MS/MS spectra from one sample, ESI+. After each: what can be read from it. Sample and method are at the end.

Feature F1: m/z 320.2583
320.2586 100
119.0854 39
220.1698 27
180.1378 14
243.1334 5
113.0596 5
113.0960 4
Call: Likely formula C20H33NO2 ([M+H]+, ion C20H34NO2+). It comes off at 0.9 min. Collision energy 30.
Annotated peaks: 320.2586: precursor; 220.1698: C14H22NO+; 180.1378: C11H18NO+; 119.0854: C9H11+; 113.0960: C7H13O+; 113.0596: C6H9O2+

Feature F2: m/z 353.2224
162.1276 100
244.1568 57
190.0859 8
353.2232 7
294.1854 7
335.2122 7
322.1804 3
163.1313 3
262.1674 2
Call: Composition C22H29N2O2+; not identified further. Class: Oxazinanes. It comes off at 0.9 min. Collision energy 30.
Annotated peaks: 353.2232: precursor; 294.1854: C20H24NO+ loss of C2H5NO; 244.1568: C15H20N2O+•; 190.0859: C11H12NO2+; 162.1276: C11H16N+

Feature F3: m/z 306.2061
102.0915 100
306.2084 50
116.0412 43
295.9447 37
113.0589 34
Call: Composition C18H28NO3+; not identified further. It comes off at 0.9 min. Collision energy 30.
Annotated peaks: 306.2084: precursor; 113.0589: C6H9O2+; 102.0915: C5H12NO+

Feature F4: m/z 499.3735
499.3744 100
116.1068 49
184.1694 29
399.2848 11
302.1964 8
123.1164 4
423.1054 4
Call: Composition C27H51N2O6+; not identified further. It comes off at 0.9 min. Collision energy 30.
Annotated peaks: 499.3744: precursor; 399.2848: C21H39N2O5+; 302.1964: C15H28NO5+; 184.1694: C11H22NO+; 123.1164: C9H15+; 116.1068: C6H14NO+

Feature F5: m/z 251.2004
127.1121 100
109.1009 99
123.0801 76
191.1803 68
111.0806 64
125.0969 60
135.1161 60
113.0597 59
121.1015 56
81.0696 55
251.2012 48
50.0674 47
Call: Likely formula C16H26O2 ([M+H]+, ion C16H27O2+). It comes off at 1.0 min. Collision energy 30.
Annotated peaks: 251.2012: precursor; 135.1161: C10H15+; 127.1121: C8H15O+; 123.0801: C8H11O+; 121.1015: C9H13+; 113.0597: C6H9O2+; 111.0806: C7H11O+; 109.1009: C8H13+; 81.0696: C6H9+
Candidates for C16H26O2 [M+H]+, with the chance of each: CC(=O)OC1C(C)CCC2(C)C(C)=CCCC12C (17%); (2,4,9,9-tetramethylspiro[4.5]dec-2-en-10-yl) acetate, CC(=O)OC1C(C)(C)CCCC12CC(C)=CC2C (6%); alpha-isomethylionyl acetate, CC(=O)OC(C)C(C)=CC1C(C)=CCCC1(C)C (5%); (2,3,9,9-tetramethylspiro[4.5]dec-2-en-10-yl) acetate, CC(=O)OC1C(C)(C)CCCC12CC(C)=C(C)C2 (4%); not listed (68%)

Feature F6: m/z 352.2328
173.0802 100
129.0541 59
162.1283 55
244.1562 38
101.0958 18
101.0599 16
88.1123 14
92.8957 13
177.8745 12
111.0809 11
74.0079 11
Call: Composition C16H34NO7+; not identified further. It comes off at 1.0 min. Collision energy 30.
Annotated peaks: 173.0802: C8H13O4+; 162.1283: C11H16N+; 129.0541: C6H9O3+; 111.0809: C7H11O+; 101.0958: C6H13O+; 101.0599: C5H9O2+

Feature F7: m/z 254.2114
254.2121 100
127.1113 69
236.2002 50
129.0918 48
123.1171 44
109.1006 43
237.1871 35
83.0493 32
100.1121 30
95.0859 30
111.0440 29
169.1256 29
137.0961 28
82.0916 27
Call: Composition C15H28NO2+; not identified further. It comes off at 1.0 min. Collision energy 30.
Annotated peaks: 254.2121: precursor; 236.2002: C15H26NO+ loss of H2O; 137.0961: C9H13O+; 127.1113: C8H15O+; 123.1171: C9H15+; 111.0440: C6H7O2+; 109.1006: C8H13+; 95.0859: C7H11+; 83.0493: C5H7O+

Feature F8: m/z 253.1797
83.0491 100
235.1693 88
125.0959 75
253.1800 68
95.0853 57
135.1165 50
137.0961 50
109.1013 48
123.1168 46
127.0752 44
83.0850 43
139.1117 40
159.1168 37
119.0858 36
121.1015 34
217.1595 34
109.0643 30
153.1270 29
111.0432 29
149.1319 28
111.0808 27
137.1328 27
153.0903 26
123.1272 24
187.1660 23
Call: Composition C15H25O3+; not identified further. It comes off at 1.0 min. Collision energy 30.
Annotated peaks: 253.1800: precursor; 235.1693: C15H23O2+ loss of H2O; 159.1168: C12H15+ loss of C3H10O3; 153.1270: C10H17O+; 153.0903: C9H13O2+; 149.1319: C11H17+; 139.1117: C9H15O+; 137.1328: C10H17+; 137.0961: C9H13O+; 135.1165: C10H15+; 127.0752: C7H11O2+; 125.0959: C8H13O+; 123.1168: C9H15+; 121.1015: C9H13+; 119.0858: C9H11+; 111.0808: C7H11O+; 111.0432: C6H7O2+; 109.1013: C8H13+; 109.0643: C7H9O+; 95.0853: C7H11+; 83.0850: C6H11+; 83.0491: C5H7O+

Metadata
Acquired on: Thermo Orbitrap ID-X Tribrid
Sample: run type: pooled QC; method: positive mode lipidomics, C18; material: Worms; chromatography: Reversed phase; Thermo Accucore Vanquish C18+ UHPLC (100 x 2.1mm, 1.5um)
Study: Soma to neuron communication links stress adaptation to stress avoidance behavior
